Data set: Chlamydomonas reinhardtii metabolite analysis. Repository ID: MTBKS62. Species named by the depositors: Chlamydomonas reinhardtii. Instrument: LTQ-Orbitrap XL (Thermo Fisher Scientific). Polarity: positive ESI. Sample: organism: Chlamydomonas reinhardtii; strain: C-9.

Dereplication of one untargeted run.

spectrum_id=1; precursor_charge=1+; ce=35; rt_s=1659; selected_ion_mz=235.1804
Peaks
86.096, 999 = C5H12N+ (C9H11NO lost)
127.033, 45
//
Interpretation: Likely formula C14H22N2O ([M+H]+, ion C14H23N2O+).

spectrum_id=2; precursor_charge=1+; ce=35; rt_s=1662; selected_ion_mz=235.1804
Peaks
86.096, 999 = C5H12N+ (C9H11NO lost)
127.033, 46
129.102, 20
//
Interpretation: Likely formula C14H22N2O ([M+H]+, ion C14H23N2O+).

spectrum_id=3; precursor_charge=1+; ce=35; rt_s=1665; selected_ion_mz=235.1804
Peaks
86.096, 999 = C5H12N+ (C9H11NO lost)
127.033, 22
129.102, 32
//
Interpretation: Likely formula C14H22N2O ([M+H]+, ion C14H23N2O+).

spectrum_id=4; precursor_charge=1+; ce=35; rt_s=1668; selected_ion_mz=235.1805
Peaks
86.096, 999 = C5H12N+ (C9H11NO lost)
129.102, 52 = C6H13N2O+ (C8H10 lost)
216.135, 28
//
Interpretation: Likely formula C14H22N2O ([M+H]+, ion C14H23N2O+). Class: Carboxylic acids and derivatives.

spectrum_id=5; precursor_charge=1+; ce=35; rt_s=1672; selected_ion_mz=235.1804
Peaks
86.096, 999 = C5H12N+ (C9H11NO lost)
129.102, 51 = C6H13N2O+ (C8H10 lost)
216.134, 29
//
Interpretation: Likely formula C14H22N2O ([M+H]+, ion C14H23N2O+).

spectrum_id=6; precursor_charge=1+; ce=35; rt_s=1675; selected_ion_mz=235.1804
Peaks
86.096, 999 = C5H12N+ (C9H11NO lost)
129.102, 70 = C6H13N2O+ (C8H10 lost)
216.134, 40
//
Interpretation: Likely formula C14H22N2O ([M+H]+, ion C14H23N2O+).

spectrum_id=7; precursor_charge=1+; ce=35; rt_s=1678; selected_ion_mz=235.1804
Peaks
86.096, 999 = C5H12N+ (C9H11NO lost)
129.102, 39
216.134, 21
//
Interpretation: Likely formula C14H22N2O ([M+H]+, ion C14H23N2O+).

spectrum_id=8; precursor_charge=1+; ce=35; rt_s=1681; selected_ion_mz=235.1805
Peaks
86.096, 999 = C5H12N+ (C9H11NO lost)
129.102, 40 = C6H13N2O+ (C8H10 lost)
216.135, 23
//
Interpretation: Likely formula C14H22N2O ([M+H]+, ion C14H23N2O+).

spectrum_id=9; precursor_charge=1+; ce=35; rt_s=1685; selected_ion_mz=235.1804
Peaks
86.096, 999 = C5H12N+ (C9H11NO lost)
129.102, 24
//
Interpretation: Likely formula C14H22N2O ([M+H]+, ion C14H23N2O+).

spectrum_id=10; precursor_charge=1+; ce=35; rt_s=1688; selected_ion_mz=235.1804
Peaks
86.096, 999 = C5H12N+ (C9H11NO lost)
129.102, 21
//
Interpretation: Likely formula C14H22N2O ([M+H]+, ion C14H23N2O+).

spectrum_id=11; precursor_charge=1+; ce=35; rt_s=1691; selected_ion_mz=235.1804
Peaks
86.096, 999 = C5H12N+ (C9H11NO lost)
//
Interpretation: Likely formula C14H22N2O ([M+H]+, ion C14H23N2O+).

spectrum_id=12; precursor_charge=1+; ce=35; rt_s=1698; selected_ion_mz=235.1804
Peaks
86.096, 999 = C5H12N+ (C9H11NO lost)
//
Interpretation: Likely formula C14H22N2O ([M+H]+, ion C14H23N2O+).

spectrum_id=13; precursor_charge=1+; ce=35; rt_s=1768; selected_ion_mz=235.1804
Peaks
86.096, 999 = C5H12N+ (C9H11NO lost)
//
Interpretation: Likely formula C14H22N2O ([M+H]+, ion C14H23N2O+).

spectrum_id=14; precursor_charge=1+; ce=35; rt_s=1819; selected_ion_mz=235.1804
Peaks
86.096, 999 = C5H12N+ (C9H11NO lost)
//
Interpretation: Likely formula C14H22N2O ([M+H]+, ion C14H23N2O+).

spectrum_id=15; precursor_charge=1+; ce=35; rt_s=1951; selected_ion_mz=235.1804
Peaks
86.096, 999 = C5H12N+ (C9H11NO lost)
//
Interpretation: Likely formula C14H22N2O ([M+H]+, ion C14H23N2O+).

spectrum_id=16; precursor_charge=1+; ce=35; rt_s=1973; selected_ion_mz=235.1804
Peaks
86.096, 999 = C5H12N+ (C9H11NO lost)
//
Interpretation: Likely formula C14H22N2O ([M+H]+, ion C14H23N2O+).

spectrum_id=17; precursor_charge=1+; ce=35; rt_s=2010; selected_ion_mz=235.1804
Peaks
86.096, 999 = C5H12N+ (C9H11NO lost)
//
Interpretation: Likely formula C14H22N2O ([M+H]+, ion C14H23N2O+).

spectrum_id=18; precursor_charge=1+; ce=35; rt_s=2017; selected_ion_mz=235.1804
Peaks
86.096, 999 = C5H12N+ (C9H11NO lost)
//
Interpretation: Likely formula C14H22N2O ([M+H]+, ion C14H23N2O+).

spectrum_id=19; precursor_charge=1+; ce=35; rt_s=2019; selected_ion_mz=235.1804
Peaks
86.096, 999 = C5H12N+ (C9H11NO lost)
//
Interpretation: Likely formula C14H22N2O ([M+H]+, ion C14H23N2O+).

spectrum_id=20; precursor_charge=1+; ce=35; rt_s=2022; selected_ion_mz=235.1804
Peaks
86.096, 999 = C5H12N+ (C9H11NO lost)
//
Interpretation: Likely formula C14H22N2O ([M+H]+, ion C14H23N2O+).

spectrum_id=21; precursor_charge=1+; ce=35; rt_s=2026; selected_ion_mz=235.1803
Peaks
86.096, 999 = C5H12N+ (C9H11NO lost)
//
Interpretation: Likely formula C14H22N2O ([M+H]+, ion C14H23N2O+).

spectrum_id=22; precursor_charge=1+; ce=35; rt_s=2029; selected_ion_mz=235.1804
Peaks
86.096, 999 = C5H12N+ (C9H11NO lost)
//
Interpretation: Likely formula C14H22N2O ([M+H]+, ion C14H23N2O+).
